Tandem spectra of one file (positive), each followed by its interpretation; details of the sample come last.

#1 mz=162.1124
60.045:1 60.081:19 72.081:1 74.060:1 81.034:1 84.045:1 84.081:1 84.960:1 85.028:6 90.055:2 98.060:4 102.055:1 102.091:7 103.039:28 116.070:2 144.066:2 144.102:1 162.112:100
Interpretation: Composition C7H16NO3+; not identified further. Retention 19 s.
Fragment ions: 162.112 C7H16NO3+ precursor; 116.070 C5H10NO2+ loss of C2H6O; 103.039 C4H7O3+ loss of C3H9N; 102.091 C5H12NO+ loss of C2H4O2; 98.060 C5H8NO+ loss of C2H8O2; 90.055 C3H8NO2+ loss of C4H8O; 85.028 C4H5O2+ loss of C3H11NO; 84.081 C5H10N+ loss of C2H6O3; 72.081 C4H10N+ loss of C3H6O3; 60.081 C3H10N+

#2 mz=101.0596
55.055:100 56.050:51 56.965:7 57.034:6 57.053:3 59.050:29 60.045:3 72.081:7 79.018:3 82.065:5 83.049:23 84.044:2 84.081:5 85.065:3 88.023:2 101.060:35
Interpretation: Ion C5H9O2+, likely [M+H]+ of C5H8O2; structure open. Retention 19 s.
Fragment ions: 101.060 C5H9O2+ precursor; 83.049 C5H7O+ loss of H2O; 59.050 C3H7O+ loss of C2H2O; 57.034 C3H5O+ loss of C2H4O; 55.055 C4H7+ loss of CH2O2
Structure candidates for C5H8O2 [M+H]+, most likely first: 0.49 5-valerolactone, O=C1CCCCO1; 0.05 4-pentenoic acid, C=CCCC(=O)O; 0.05 Gamma-Valerolactone, CC1CCC(=O)O1; 0.03 Glutaraldehyde, O=CCCCC=O; 0.38 other

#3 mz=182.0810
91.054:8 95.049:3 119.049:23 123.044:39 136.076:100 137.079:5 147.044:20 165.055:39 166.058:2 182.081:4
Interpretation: Tyrosine, C9H11NO3, [M+H]+, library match (level 2). SMILES Oc1ccc(CC(N)C(=O)O)cc1. Compound class: Carboxylic acids and derivatives. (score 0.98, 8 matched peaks). Retention 22 s.
Fragment ions: 182.081 C9H12NO3+ precursor; 165.055 C9H9O3+ loss of NH3; 147.044 C9H7O2+ loss of H2O + NH3; 136.076 C8H10NO+ loss of CH2O2; 123.044 C7H7O2+ loss of C2H5NO; 119.049 C8H7O+ loss of CH5NO2; 95.049 C6H7O+ loss of C3H5NO2; 91.054 C7H7+ loss of C2H5NO3

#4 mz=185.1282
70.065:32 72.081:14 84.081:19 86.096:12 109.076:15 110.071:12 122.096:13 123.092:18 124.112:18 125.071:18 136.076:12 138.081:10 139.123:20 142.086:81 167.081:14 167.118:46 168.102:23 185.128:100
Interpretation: Composition C9H17N2O2+; not identified further. Retention 22 s.
Fragment ions: 185.128 C9H17N2O2+ precursor; 168.102 C9H14NO2+ loss of NH3; 167.118 C9H15N2O+ loss of H2O; 142.086 C7H12NO2+ loss of C2H5N; 139.123 C8H15N2+ loss of CH2O2; 136.076 C8H10NO+ loss of CH7NO; 125.071 C6H9N2O+ loss of C3H8O; 124.112 C8H14N+ loss of CH3NO2; 123.092 C7H11N2+ loss of C2H6O2; 122.096 C8H12N+ loss of CH5NO2; 109.076 C6H9N2+ loss of C3H8O2; 86.096 C5H12N+ loss of C4H5NO2; 84.081 C5H10N+; 72.081 C4H10N+; 70.065 C4H8N+

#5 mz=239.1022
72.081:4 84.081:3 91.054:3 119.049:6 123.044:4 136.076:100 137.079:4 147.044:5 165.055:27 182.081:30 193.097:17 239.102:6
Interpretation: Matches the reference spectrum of Gly-Tyr. Formula C11H14N2O4, ion [M+H]+, structure c1cc(O)ccc1CC(NC(=O)CN)C(=O)O. Compound class: Organic acids and derivatives > Carboxylic acids and derivatives. Retention 24 s.
Fragment ions: 239.102 C11H15N2O4+ precursor; 193.097 C10H13N2O2+ loss of CH2O2; 182.081 C9H12NO3+ (piece *NC(Cc1ccc(O)cc1)C(=O)O); 165.055 C9H9O3+ (piece *C(Cc1ccc(O)cc1)C(=O)O); 147.044 C9H7O2+ loss of C2H8N2O2; 136.076 C8H10NO+ tyrosine immonium; 123.044 C7H7O2+; 119.049 C8H7O+; 91.054 C7H7+ benzyl/tropylium; 84.081 C5H10N+; 72.081 C4H10N+

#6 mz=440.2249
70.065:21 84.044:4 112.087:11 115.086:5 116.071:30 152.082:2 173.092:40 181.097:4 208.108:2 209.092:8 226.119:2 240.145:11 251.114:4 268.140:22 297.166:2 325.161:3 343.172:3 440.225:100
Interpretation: Ion C18H30N7O6+, likely [M+H]+ of C18H29N7O6; structure open. Class: Polypeptides. Retention 25 s.
Fragment ions: 440.225 C18H30N7O6+ precursor; 343.172 C13H23N6O5+ loss of C5H7NO; 325.161 C13H21N6O4+; 297.166 C12H21N6O3+; 268.140 C11H18N5O3+; 251.114 C11H15N4O3+; 240.145 C10H18N5O2+; 226.119 C10H16N3O3+; 209.092 C10H13N2O3+; 208.108 C10H14N3O2+; 181.097 C9H13N2O2+; 173.092 C7H13N2O3+; 152.082 C7H10N3O+; 116.071 C5H10NO2+; 115.086 C5H11N2O+; 112.087 C5H10N3+; 84.044 C4H6NO+; 70.065 C4H8N+
Structure candidates for C18H29N7O6 [M+H]+, most likely first: 0.21 N=C(N)NCCCC(NC(=O)C1CCC(=O)N1)C(=O)NCC(=O)N1CCCC1C(=O)O (in silico); 0.79 other

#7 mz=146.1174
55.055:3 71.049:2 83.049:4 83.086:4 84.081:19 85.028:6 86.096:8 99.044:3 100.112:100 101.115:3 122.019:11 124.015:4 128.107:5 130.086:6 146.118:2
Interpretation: Composition C7H16NO2+; not identified further. Class: Carboxylic acids and derivatives. Retention 38 s.
Fragment ions: 146.118 C7H16NO2+ precursor; 130.086 C6H12NO2+ loss of CH4; 128.107 C7H14NO+ loss of H2O; 100.112 C6H14N+ loss of CH2O2; 86.096 C5H12N+ loss of C2H4O2; 84.081 C5H10N+ loss of C2H6O2; 83.086 C6H11+ loss of CH5NO2; 83.049 C5H7O+ loss of C2H9NO

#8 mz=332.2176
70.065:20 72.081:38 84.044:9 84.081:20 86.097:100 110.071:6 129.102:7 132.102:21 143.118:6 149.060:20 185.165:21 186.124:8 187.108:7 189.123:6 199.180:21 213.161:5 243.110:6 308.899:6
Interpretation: Ion C15H30N3O5+, likely [M+H]+ of C15H29N3O5; structure open. Retention 45 s.
Fragment ions: 213.161 C11H21N2O2+; 199.180 C11H23N2O+; 189.123 C8H17N2O3+; 187.108 C8H15N2O3+; 186.124 C8H16N3O2+; 185.165 C10H21N2O+; 149.060 C9H9O2+; 143.118 C7H15N2O+; 132.102 C6H14NO2+; 129.102 C6H13N2O+; 110.071 C5H8N3+; 86.097 C5H12N+; 84.081 C5H10N+; 84.044 C4H6NO+; 72.081 C4H10N+; 70.065 C4H8N+
Structure candidates for C15H29N3O5 [M+H]+, most likely first: 0.08 Leu-Val-Thr, CC(C)CC(N)C(=O)NC(C(=O)NC(C(=O)O)C(C)O)C(C)C; 0.03 Ile-Val-Thr, CCC(C)C(N)C(=O)NC(C(=O)NC(C(=O)O)C(C)O)C(C)C; 0.89 other

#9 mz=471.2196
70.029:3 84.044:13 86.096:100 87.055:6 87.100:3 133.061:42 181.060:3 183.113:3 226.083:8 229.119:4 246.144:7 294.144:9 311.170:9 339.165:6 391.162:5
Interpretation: Ion C19H31N6O8+, likely [M+H]+ of C19H30N6O8; structure open. Class: Polypeptides. Retention 46 s.
Fragment ions: 391.162 C18H23N4O6+ loss of CH8N2O2; 339.165 C15H23N4O5+; 294.144 C14H20N3O4+; 246.144 C10H20N3O4+; 226.083 C9H12N3O4+; 133.061 C4H9N2O3+; 87.055 C3H7N2O+; 86.096 C5H12N+; 84.044 C4H6NO+
Structure candidates for C19H30N6O8 [M+H]+, most likely first: 0.20 CC(C)CC(NC(=O)C(CC(N)=O)NC(=O)C1CCC(=O)N1)C(=O)NC(CC(N)=O)C(=O)O (in silico); 0.80 other

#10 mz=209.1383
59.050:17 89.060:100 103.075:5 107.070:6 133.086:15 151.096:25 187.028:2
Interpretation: Composition C9H21O5+; not identified further. Class: Organooxygen compounds. Retention 46 s.
Fragment ions: 151.096 C6H15O4+ loss of C3H6O; 133.086 C6H13O3+ loss of C3H8O2; 107.070 C4H11O3+; 103.075 C5H11O2+; 89.060 C4H9O2+; 59.050 C3H7O+

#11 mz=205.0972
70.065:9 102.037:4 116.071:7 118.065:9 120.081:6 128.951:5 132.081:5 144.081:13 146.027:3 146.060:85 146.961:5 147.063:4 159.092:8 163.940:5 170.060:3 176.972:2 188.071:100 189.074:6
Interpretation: [M+H]+ of Tryptophan (C11H12N2O2); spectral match. c1[nH]c2ccccc2c1CC(N)C(=O)O The isomer O=C(O)CNCc1c[nH]c2ccccc12 fits about as well. Compound class: Organoheterocyclic compounds > Indoles and derivatives. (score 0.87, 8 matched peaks). Retention 47 s.
Fragment ions: 188.071 C11H10NO2+ loss of NH3; 170.060 C11H8NO+ loss of H2O + NH3; 159.092 C10H11N2+ loss of CH2O2; 146.060 C9H8NO+ loss of C2H5NO; 144.081 C10H10N+ loss of CH3NO2; 132.081 C9H10N+ loss of C2H3NO2; 118.065 C8H8N+ loss of C3H5NO2

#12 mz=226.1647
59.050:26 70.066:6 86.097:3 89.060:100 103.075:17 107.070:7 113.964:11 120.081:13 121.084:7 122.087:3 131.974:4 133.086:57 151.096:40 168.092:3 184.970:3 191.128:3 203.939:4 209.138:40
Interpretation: Ion C9H24NO5+, likely [M+NH4]+ of C9H20O5; structure open. Class: Organooxygen compounds. Retention 48 s.
Fragment ions: 209.138 C9H21O5+ loss of NH3; 151.096 C6H15O4+ loss of C3H9NO; 133.086 C6H13O3+ loss of C3H11NO2; 107.070 C4H11O3+; 103.075 C5H11O2+; 89.060 C4H9O2+; 59.050 C3H7O+
Structure candidates for C9H20O5 [M+NH4]+, most likely first: 0.45 COCCOCCOCCOCCO; 0.05 3-[2-[2-(2-hydroxyethoxy)ethoxy]ethoxy]propan-1-ol, OCCCOCCOCCOCCO (in silico); 0.03 1-[2-[2-(2-hydroxyethoxy)ethoxy]ethoxy]propan-2-ol, CC(O)COCCOCCOCCO (in silico); 0.47 other

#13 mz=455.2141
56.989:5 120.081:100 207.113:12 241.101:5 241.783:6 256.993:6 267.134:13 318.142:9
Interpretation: No confident match or formula. Retention 70 s.

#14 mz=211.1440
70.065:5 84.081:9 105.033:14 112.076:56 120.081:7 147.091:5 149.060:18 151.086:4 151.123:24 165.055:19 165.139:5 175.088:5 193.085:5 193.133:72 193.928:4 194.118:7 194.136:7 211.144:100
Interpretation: Composition C11H19N2O2+; not identified further. Retention 78 s.
Fragment ions: 211.144 C11H19N2O2+ precursor; 194.118 C11H16NO2+ loss of NH3; 193.133 C11H17N2O+ loss of H2O; 165.139 C10H17N2+ loss of CH2O2; 151.123 C9H15N2+ loss of C2H4O2; 151.086 C8H11N2O+ loss of C3H8O; 147.091 C9H11N2+ loss of C2H8O2; 120.081 C8H10N+ loss of C3H9NO2; 112.076 C6H10NO+ loss of C5H9NO; 105.033 C7H5O+; 84.081 C5H10N+; 70.065 C4H8N+

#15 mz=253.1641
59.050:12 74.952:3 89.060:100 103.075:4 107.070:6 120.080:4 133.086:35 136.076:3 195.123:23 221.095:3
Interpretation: Ion C11H25O6+, likely [M+H]+ of C11H24O6; structure open. Class: Organooxygen compounds. Retention 86 s.
Fragment ions: 195.123 C8H19O5+ loss of C3H6O; 133.086 C6H13O3+; 107.070 C4H11O3+; 103.075 C5H11O2+; 89.060 C4H9O2+; 59.050 C3H7O+
Structure candidates for C11H24O6 [M+H]+, most likely first: 0.11 CC(CO)OCCOCCOCCOCCO (in silico); 0.89 other

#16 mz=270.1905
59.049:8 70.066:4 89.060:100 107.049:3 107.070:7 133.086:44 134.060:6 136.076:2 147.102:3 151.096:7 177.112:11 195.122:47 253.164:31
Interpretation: Ion C11H28NO6+, likely [M+NH4]+ of C11H24O6; structure open. Class: Organooxygen compounds. Retention 89 s.
Fragment ions: 253.164 C11H25O6+ loss of NH3; 195.122 C8H19O5+ loss of C3H9NO; 177.112 C8H17O4+ loss of C3H11NO2; 151.096 C6H15O4+; 133.086 C6H13O3+; 107.070 C4H11O3+; 89.060 C4H9O2+; 59.049 C3H7O+
Structure candidates for C11H24O6 [M+NH4]+, most likely first: 0.10 CC(CO)OCCOCCOCCOCCO (in silico); 0.10 CC(O)COCCOCCOCCOCCO; 0.07 2,5,8,11,14-Pentaoxahexadecan-16-ol, COCCOCCOCCOCCOCCO; 0.73 other

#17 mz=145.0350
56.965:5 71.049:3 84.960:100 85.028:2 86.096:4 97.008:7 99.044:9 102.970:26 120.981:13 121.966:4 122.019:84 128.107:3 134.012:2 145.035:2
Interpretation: Unassigned. Retention 90 s.

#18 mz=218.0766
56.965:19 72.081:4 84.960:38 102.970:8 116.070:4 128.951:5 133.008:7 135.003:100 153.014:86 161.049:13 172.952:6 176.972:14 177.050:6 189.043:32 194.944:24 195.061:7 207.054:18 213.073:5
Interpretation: No confident match or formula. Retention 107 s.

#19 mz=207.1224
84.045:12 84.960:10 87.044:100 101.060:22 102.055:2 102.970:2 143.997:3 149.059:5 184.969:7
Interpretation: Ion C9H19O5+, likely [M+H]+ of C9H18O5; structure open. Retention 116 s.
Fragment ions: 101.060 C5H9O2+; 87.044 C4H7O2+

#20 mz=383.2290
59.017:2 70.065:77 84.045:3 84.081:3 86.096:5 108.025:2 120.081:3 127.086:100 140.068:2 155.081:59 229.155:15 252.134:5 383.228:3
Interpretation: Ion C18H31N4O5+, likely [M+H]+ of C18H30N4O5; structure open. Class: Polypeptides. Retention 124 s.
Fragment ions: 383.228 C18H31N4O5+ precursor; 252.134 C12H18N3O3+; 229.155 C11H21N2O3+; 155.081 C7H11N2O2+; 127.086 C6H11N2O+; 86.096 C5H12N+; 70.065 C4H8N+
Structure candidates for C18H30N4O5 [M+H]+, most likely first: 0.10 CC(C)CC(NC(=O)C1CCCN1C(=O)C1CCCN1C(=O)CN)C(=O)O (in silico); 0.06 CCC(C)C(NC(=O)C1CCCN1C(=O)C1CCCN1C(=O)CN)C(=O)O (in silico); 0.84 other

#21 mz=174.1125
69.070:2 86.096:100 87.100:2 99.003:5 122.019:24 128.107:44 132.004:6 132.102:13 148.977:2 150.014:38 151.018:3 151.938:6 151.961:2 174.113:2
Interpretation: Ion C8H16NO3+, likely [M+H]+ of C8H15NO3; structure open. Class: Carboxylic acids and derivatives. Retention 125 s.
Fragment ions: 174.113 C8H16NO3+ precursor; 132.102 C6H14NO2+ loss of C2H2O; 128.107 C7H14NO+ loss of CH2O2; 86.096 C5H12N+ loss of C3H4O3
Structure candidates for C8H15NO3 [M+H]+, most likely first: 0.19 N-acetyl-l-leucine, CC(=O)NC(CC(C)C)C(=O)O; 0.12 N-Acetyl-allo-isoleucine, CCC(C)C(NC(C)=O)C(=O)O; 0.10 N-acetyl-d-norleucine, CCCCC(NC(C)=O)C(=O)O; 0.59 other

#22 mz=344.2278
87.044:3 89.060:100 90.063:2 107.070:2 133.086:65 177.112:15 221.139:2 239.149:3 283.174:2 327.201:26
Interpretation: [M+NH4]+ of C14H30O8: heptaethylene glycol, OCCOCCOCCOCCOCCOCCOCCO. Class: Organooxygen compounds. Retention 129 s.
Fragment ions: 327.201 C14H31O8+ loss of NH3; 177.112 C8H17O4+ (piece *CCOCCOCCOCCO); 133.086 C6H13O3+ (piece *CCOCCOCCO); 89.060 C4H9O2+ (piece *CCOCCO)
Structure candidates for C14H30O8 [M+NH4]+, most likely first: 0.96 heptaethylene glycol, OCCOCCOCCOCCOCCOCCOCCO; 0.04 other

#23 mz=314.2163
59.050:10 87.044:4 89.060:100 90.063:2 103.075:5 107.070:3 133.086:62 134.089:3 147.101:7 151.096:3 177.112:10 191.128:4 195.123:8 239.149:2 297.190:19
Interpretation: Ion C13H32NO7+, likely [M+NH4]+ of C13H28O7; structure open. Class: Organooxygen compounds. Retention 135 s.
Fragment ions: 297.190 C13H29O7+ loss of NH3; 195.123 C8H19O5+; 147.101 C7H15O3+; 133.086 C6H13O3+; 103.075 C5H11O2+; 89.060 C4H9O2+; 87.044 C4H7O2+; 59.050 C3H7O+
Structure candidates for C13H28O7 [M+NH4]+, most likely first: 0.30 hexaethylene glycol monomethyl ether, COCCOCCOCCOCCOCCOCCO; 0.25 OCCCOCCOCCOCCOCCOCCO; 0.07 CC(O)COCCOCCOCCOCCOCCO; 0.38 other

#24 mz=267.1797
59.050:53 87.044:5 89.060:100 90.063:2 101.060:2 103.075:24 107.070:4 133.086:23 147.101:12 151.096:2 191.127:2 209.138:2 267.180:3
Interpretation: Composition C12H27O6+; not identified further. Class: Organooxygen compounds. Retention 140 s.
Fragment ions: 267.180 C12H27O6+ precursor; 147.101 C7H15O3+; 133.086 C6H13O3+; 103.075 C5H11O2+; 89.060 C4H9O2+; 87.044 C4H7O2+; 59.050 C3H7O+

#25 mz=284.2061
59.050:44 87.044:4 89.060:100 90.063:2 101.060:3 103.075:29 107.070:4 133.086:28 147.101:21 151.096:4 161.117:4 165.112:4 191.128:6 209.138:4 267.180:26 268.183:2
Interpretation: Ion C12H30NO6+, likely [M+NH4]+ of C12H26O6; structure open. Class: Organooxygen compounds. Retention 140 s.
Fragment ions: 267.180 C12H27O6+ loss of NH3; 209.138 C9H21O5+ loss of C3H9NO; 191.128 C9H19O4+ loss of C3H11NO2; 147.101 C7H15O3+; 133.086 C6H13O3+; 103.075 C5H11O2+; 89.060 C4H9O2+; 87.044 C4H7O2+; 59.050 C3H7O+
Structure candidates for C12H26O6 [M+NH4]+, most likely first: 0.05 CC(CO)OCC(C)OCCOCCOCCO (in silico); 0.05 CC(O)COC(C)COCCOCCOCCO (in silico); 0.03 COCCOCCOCCOCCOC(C)CO; 0.87 other

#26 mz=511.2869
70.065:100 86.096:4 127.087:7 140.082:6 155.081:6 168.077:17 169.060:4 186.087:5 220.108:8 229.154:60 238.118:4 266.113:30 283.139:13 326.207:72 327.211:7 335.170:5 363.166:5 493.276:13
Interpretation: Ion C23H39N6O7+, likely [M+H]+ of C23H38N6O7; structure open. Class: Polypeptides. Retention 141 s.
Fragment ions: 493.276 C23H37N6O6+ loss of H2O; 363.166 C17H23N4O5+; 335.170 C16H23N4O4+; 326.207 C16H28N3O4+; 283.139 C12H19N4O4+; 266.113 C12H16N3O4+; 238.118 C11H16N3O3+; 229.154 C11H21N2O3+; 220.108 C11H14N3O2+; 186.087 C7H12N3O3+; 169.060 C7H9N2O3+; 168.077 C7H10N3O2+; 155.081 C7H11N2O2+; 140.082 C6H10N3O+; 127.087 C6H11N2O+; 86.096 C5H12N+; 70.065 C4H8N+

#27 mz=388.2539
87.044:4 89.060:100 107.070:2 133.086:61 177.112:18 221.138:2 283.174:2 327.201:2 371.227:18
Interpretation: [M+NH4]+ of C16H34O9: Octaethylene glycol, OCCOCCOCCOCCOCCOCCOCCOCCO. Class: Organooxygen compounds. Retention 146 s.
Fragment ions: 371.227 C16H35O9+ loss of NH3; 177.112 C8H17O4+ (piece *CCOCCOCCOCCO); 133.086 C6H13O3+ (piece *CCOCCOCCO); 89.060 C4H9O2+ (piece *CCOCCO)
Structure candidates for C16H34O9 [M+NH4]+, most likely first: 0.90 Octaethylene glycol, OCCOCCOCCOCCOCCOCCOCCOCCO; 0.10 other

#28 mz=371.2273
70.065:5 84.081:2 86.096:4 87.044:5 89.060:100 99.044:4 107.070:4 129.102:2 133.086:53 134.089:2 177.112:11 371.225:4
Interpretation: [M+H]+ of C16H34O9: Octaethylene glycol, OCCOCCOCCOCCOCCOCCOCCOCCO. Class: Organooxygen compounds. Retention 147 s.
Fragment ions: 371.225 C16H35O9+ precursor; 177.112 C8H17O4+ (piece *CCOCCOCCOCCO); 133.086 C6H13O3+ (piece *CCOCCOCCO); 89.060 C4H9O2+ (piece *CCOCCO); 87.044 C4H7O2+
Structure candidates for C16H34O9 [M+H]+, most likely first: 0.91 Octaethylene glycol, OCCOCCOCCOCCOCCOCCOCCOCCO; 0.09 other

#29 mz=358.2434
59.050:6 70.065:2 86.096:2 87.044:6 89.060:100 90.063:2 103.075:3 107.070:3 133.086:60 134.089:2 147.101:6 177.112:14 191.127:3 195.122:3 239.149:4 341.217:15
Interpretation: Ion C15H36NO8+, likely [M+NH4]+ of C15H32O8; structure open. Class: Organooxygen compounds. Retention 151 s.
Fragment ions: 341.217 C15H33O8+ loss of NH3; 239.149 C10H23O6+; 177.112 C8H17O4+; 147.101 C7H15O3+; 133.086 C6H13O3+; 89.060 C4H9O2+; 87.044 C4H7O2+; 59.050 C3H7O+
Structure candidates for C15H32O8 [M+NH4]+, most likely first: 0.30 COCCOCCOCCOCCOCCOCCOCCO; 0.19 OCCCOCCOCCOCCOCCOCCOCCO; 0.17 CC(O)COCCOCCOCCOCCOCCOCCO; 0.03 CC(CO)OCCOCCOCCOCCOCCOCCO (in silico); 0.31 other

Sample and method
Organism: Homo sapiens
Instrument: Q Exactive
Preparation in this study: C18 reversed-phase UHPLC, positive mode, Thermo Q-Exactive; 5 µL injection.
Time: 16:00
Method: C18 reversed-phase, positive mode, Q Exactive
Project: SEED - - part 1 Jan 2018
Tags: SEED, Human
